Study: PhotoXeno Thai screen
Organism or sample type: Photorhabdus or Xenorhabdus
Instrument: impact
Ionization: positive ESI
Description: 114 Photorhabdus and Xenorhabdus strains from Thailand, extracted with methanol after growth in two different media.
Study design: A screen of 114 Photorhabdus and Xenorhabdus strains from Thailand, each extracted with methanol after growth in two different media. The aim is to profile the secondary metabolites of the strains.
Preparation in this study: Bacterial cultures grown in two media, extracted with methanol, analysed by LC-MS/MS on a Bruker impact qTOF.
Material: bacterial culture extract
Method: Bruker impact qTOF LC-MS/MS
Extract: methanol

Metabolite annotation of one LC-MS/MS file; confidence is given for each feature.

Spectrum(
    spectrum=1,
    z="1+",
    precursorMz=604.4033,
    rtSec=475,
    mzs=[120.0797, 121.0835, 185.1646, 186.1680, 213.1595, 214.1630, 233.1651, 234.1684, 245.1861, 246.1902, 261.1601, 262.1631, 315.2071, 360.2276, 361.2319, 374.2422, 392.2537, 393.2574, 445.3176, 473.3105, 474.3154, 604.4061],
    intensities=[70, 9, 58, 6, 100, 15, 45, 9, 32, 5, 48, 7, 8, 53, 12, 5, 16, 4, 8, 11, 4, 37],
    annotation=["C8H10N+", "", "C10H21N2O+", "", "C11H21N2O2+", "", "C14H21N2O+", "", "", "", "", "", "", "C20H30N3O3+", "", "C21H32N3O3+", "C21H34N3O4+", "", "", "", "", "C32H54N5O6+ (precursor)"]
)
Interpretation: Ion C32H54N5O6+, likely [M+H]+ of C32H53N5O6; structure open.

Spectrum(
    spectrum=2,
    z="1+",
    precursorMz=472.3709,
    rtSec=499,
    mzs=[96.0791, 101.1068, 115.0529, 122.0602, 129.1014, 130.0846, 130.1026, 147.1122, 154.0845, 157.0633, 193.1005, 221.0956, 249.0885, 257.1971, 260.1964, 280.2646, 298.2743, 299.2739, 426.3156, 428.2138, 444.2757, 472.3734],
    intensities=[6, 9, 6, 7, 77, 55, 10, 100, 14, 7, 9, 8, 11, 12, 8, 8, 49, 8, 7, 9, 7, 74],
    annotation=["C6H10N+", "C5H13N2+", "C9H7+", "C7H8NO+", "", "C6H12NO2+", "", "C6H15N2O2+", "C8H12NO2+", "C11H9O+", "C15H13+", "C16H13O+", "", "", "C12H26N3O3+", "C18H34NO+", "C18H36NO2+", "C22H35+", "C24H44NO5+ loss of CH6N2", "", "", "C25H50N3O5+ (precursor)"]
)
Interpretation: Ion C25H50N3O5+, likely [M+H]+ of C25H49N3O5; structure open. Class: Polypeptides.

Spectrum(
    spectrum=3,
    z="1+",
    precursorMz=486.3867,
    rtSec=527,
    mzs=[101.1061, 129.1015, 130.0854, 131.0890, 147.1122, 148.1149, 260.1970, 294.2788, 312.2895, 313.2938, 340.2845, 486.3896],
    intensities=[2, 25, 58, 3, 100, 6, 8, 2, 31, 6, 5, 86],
    annotation=["", "", "C6H12NO2+", "", "C6H15N2O2+", "", "", "", "C19H38NO2+", "", "C20H38NO3+", "C26H52N3O5+ (precursor)"]
)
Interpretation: Ion C26H52N3O5+, likely [M+H]+ of C26H51N3O5; structure open. Class: Polypeptides.
Chance of each structure for C26H51N3O5 [M+H]+: CCCCCCCCCCCC(O)CC(=O)NC(C(=O)NC(CCCCN)C(=O)O)C(C)CC (in silico) (0.09); CCCCCCCCCCCC(O)CC(=O)NC(CC(C)C)C(=O)NC(CCCCN)C(=O)O (in silico) (0.04); something else (0.87)

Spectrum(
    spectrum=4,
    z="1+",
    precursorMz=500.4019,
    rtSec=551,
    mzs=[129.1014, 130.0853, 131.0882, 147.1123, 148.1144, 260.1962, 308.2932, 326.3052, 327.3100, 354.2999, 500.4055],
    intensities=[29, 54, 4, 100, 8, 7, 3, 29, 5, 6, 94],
    annotation=["", "C6H12NO2+", "", "C6H15N2O2+", "", "C12H26N3O3+", "", "C20H40NO2+", "", "C21H40NO3+", "C27H54N3O5+ (precursor)"]
)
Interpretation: Ion C27H54N3O5+, likely [M+H]+ of C27H53N3O5; structure open. Class: Polypeptides.

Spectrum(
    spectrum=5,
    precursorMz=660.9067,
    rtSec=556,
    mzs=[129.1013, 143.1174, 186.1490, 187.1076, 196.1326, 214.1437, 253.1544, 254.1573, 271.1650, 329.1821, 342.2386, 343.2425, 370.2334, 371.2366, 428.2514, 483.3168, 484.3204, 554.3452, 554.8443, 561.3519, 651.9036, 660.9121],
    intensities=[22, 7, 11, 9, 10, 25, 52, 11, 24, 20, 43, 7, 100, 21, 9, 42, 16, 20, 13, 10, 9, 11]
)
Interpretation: Unassigned.

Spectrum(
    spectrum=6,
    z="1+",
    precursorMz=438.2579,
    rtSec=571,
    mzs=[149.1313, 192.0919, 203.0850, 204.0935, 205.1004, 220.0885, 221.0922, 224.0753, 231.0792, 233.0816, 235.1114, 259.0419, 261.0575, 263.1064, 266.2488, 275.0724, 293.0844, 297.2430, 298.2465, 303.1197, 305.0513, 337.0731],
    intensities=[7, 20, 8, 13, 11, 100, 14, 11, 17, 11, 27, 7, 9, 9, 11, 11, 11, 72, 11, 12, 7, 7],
    annotation=["C11H17+", "", "C16H11+", "", "C16H13+", "", "", "", "", "", "C17H15O+", "", "", "", "C17H32NO+", "", "", "C18H33O3+", "", "", "", ""]
)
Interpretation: lysophosphatidylethanolamine; LPE 15:1; C20H40NO7P; [M+H]+.

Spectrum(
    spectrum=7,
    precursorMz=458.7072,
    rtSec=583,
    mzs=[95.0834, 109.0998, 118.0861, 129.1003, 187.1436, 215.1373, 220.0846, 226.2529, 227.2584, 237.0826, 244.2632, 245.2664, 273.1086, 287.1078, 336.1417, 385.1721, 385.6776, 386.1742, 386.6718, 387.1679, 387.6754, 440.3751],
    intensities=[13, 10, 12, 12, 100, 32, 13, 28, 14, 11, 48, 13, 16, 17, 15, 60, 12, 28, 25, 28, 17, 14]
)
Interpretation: Unknown.

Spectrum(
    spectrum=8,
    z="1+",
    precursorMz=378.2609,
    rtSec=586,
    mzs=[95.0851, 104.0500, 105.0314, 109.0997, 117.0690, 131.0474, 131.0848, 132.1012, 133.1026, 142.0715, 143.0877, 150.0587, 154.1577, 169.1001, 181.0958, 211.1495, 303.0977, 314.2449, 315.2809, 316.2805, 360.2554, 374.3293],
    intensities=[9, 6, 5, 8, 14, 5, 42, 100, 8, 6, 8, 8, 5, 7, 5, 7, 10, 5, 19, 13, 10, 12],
    annotation=["C7H11+", "C7H6N+", "C7H5O+", "C8H13+", "C9H9+", "C9H7O+", "C10H11+", "C6H14NO2+", "", "", "", "", "C10H20N+", "C13H13+", "", "", "", "C21H32NO+ loss of CH2O2 + H2O", "", "", "C22H34NO3+ loss of H2O", ""]
)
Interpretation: Ion C22H36NO4+, likely [M+H]+ of C22H35NO4; structure open. Class: Carboxylic acids and derivatives.

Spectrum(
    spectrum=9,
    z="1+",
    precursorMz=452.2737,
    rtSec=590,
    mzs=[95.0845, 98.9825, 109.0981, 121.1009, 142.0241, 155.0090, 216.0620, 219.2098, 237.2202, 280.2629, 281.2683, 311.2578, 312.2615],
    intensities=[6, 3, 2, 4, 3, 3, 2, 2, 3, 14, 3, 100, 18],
    annotation=["C7H11+", "", "", "C9H13+", "", "", "", "", "", "C18H34NO+", "", "C19H35O3+", ""]
)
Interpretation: Lipid: LPE 16:1 (C21H42NO7P, [M+H]+).

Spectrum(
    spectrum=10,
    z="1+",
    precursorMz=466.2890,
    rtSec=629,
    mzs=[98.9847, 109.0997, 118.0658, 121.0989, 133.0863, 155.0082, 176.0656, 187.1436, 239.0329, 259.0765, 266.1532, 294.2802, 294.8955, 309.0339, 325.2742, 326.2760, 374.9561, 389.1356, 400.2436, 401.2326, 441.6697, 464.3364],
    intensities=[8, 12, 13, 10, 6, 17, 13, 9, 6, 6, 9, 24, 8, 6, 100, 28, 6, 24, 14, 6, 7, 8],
    annotation=["H4O4P+", "C8H13+", "C8H8N+", "C9H13+", "C6H13O3+", "C3H8O5P+", "", "", "", "", "C11H25NO4P+", "C19H36NO+", "", "", "C20H37O3+", "", "", "", "C17H39NO7P+ loss of C5H6", "", "", ""]
)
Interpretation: Lipid: LPE 17:1 (C22H44NO7P, [M+H]+).

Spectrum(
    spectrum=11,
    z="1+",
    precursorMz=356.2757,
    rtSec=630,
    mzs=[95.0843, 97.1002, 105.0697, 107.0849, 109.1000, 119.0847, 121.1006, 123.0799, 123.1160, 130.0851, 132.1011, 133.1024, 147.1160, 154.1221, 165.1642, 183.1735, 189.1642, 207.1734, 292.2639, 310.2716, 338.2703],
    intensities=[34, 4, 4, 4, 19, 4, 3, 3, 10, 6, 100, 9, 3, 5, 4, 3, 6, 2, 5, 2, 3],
    annotation=["C7H11+", "", "", "", "C8H13+", "", "", "", "C9H15+", "C6H12NO2+", "C6H14NO2+", "", "", "C9H16NO+", "", "", "C14H21+", "", "C19H34NO+ loss of CH2O2 + H2O", "", ""]
)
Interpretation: Ion C20H38NO4+, likely [M+H]+ of C20H37NO4; structure open.

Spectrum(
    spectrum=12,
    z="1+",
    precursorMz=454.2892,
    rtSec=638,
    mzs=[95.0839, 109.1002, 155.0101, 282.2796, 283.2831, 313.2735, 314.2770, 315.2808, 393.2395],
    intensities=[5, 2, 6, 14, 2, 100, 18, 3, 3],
    annotation=["C7H11+", "", "", "C18H36NO+", "", "C19H37O3+", "", "", ""]
)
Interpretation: LPE 16:0, C21H44NO7P, [M+H]+; lysophosphatidylethanolamine by its class-specific fragments.

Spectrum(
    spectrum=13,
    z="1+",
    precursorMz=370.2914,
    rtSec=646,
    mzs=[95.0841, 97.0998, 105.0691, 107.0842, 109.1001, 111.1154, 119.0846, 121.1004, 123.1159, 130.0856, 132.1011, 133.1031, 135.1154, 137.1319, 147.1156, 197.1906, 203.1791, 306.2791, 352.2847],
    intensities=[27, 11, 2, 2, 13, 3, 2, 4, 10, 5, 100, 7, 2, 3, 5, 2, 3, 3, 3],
    annotation=["C7H11+", "C7H13+", "", "", "C8H13+", "", "", "C9H13+", "C9H15+", "C6H12NO2+", "C6H14NO2+", "", "", "", "C11H15+", "", "", "", ""]
)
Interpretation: Best ion formula, uncertain: C21H40NO4+. Class: Carboxylic acids and derivatives.

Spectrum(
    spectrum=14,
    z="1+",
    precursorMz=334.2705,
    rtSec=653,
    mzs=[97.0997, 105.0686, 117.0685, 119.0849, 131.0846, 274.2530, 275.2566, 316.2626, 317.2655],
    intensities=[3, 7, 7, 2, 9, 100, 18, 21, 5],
    annotation=["", "C8H9+", "C9H9+", "", "C10H11+", "C19H32N+ loss of C2H4O2", "", "C21H34NO+ loss of H2O", ""]
)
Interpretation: Ion C21H36NO2+, likely [M+H]+ of C21H35NO2; structure open. Class: Benzene and substituted derivatives.

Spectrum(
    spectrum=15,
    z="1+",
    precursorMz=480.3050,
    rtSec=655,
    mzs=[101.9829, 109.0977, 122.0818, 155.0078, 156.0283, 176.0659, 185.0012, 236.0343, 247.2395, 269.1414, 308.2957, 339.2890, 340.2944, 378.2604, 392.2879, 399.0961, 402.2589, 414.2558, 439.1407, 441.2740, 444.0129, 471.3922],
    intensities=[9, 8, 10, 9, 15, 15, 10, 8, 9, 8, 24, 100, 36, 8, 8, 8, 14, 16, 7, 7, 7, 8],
    annotation=["C2NO4+", "", "C4H12NO3+", "C3H8O5P+", "C6H6NO4+", "", "", "", "C18H31+", "", "C20H38NO+", "C21H39O3+", "", "C22H36NO4+", "C20H43NO4P+ loss of C3H4O3", "", "C17H41NO7P+ loss of C6H6", "C18H41NO7P+ loss of C5H6", "", "", "", ""]
)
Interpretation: Lipid: LPE 18:1 (C23H46NO7P, [M+H]+).

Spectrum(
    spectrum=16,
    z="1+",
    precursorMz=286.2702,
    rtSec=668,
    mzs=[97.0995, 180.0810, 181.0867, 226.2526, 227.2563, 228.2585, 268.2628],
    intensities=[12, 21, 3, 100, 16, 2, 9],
    annotation=["C7H13+", "", "", "C15H32N+ loss of C2H4O2", "", "", "C17H34NO+ loss of H2O"]
)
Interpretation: Ion C17H36NO2+, likely [M+H]+ of C17H35NO2; structure open.

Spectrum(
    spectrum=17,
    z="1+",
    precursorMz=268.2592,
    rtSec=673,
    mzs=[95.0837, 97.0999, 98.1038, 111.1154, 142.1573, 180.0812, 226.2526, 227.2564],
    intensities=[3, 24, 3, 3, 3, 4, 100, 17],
    annotation=["", "C7H13+", "", "", "", "", "C15H32N+ loss of C2H2O", ""]
)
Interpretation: Composition C17H34NO+; not identified further.
Chance of each structure for C17H33NO [M+H]+: CCCCC=CCCCCCCCCCNC(C)=O (in silico) (0.10); something else (0.90)

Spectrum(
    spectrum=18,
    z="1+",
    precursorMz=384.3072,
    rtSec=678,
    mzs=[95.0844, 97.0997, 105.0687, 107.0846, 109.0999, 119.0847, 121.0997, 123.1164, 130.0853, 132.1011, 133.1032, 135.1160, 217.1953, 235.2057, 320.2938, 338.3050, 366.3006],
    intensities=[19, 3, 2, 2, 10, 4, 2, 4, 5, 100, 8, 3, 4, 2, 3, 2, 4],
    annotation=["C7H11+", "", "", "", "C8H13+", "", "", "", "C6H12NO2+", "C6H14NO2+", "", "", "", "", "", "", ""]
)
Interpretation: Best ion formula, uncertain: C22H42NO4+.

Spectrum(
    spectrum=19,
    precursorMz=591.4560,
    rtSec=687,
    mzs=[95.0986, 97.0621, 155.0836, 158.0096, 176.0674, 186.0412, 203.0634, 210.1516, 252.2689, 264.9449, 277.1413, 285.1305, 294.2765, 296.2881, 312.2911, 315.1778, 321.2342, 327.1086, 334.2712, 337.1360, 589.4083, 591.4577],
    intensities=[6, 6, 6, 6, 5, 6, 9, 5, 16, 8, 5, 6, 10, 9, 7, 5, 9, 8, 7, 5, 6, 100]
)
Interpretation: Not annotated.

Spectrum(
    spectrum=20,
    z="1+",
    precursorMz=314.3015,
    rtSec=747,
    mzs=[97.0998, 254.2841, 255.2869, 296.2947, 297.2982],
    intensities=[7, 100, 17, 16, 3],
    annotation=["C7H13+", "C17H36N+ loss of C2H4O2", "", "C19H38NO+ loss of H2O", ""]
)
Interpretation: Ion C19H40NO2+, likely [M+H]+ of C19H39NO2; structure open. Class: Carboxylic acids and derivatives.
Chance of each structure for C19H39NO2 [M+H]+: CCCCCCCCCCCCCCC(O)C(C)NC(C)=O (in silico) (0.10); something else (0.90)

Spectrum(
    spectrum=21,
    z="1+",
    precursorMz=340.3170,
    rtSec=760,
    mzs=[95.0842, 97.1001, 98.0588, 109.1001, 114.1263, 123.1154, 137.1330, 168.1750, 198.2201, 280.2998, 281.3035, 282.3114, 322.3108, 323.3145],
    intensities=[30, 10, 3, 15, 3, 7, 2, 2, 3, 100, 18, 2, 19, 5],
    annotation=["C7H11+", "C7H13+", "", "C8H13+", "", "C9H15+", "", "", "", "C19H38N+ loss of C2H4O2", "", "", "C21H40NO+ loss of H2O", ""]
)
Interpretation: Ion C21H42NO2+, likely [M+H]+ of C21H41NO2; structure open.
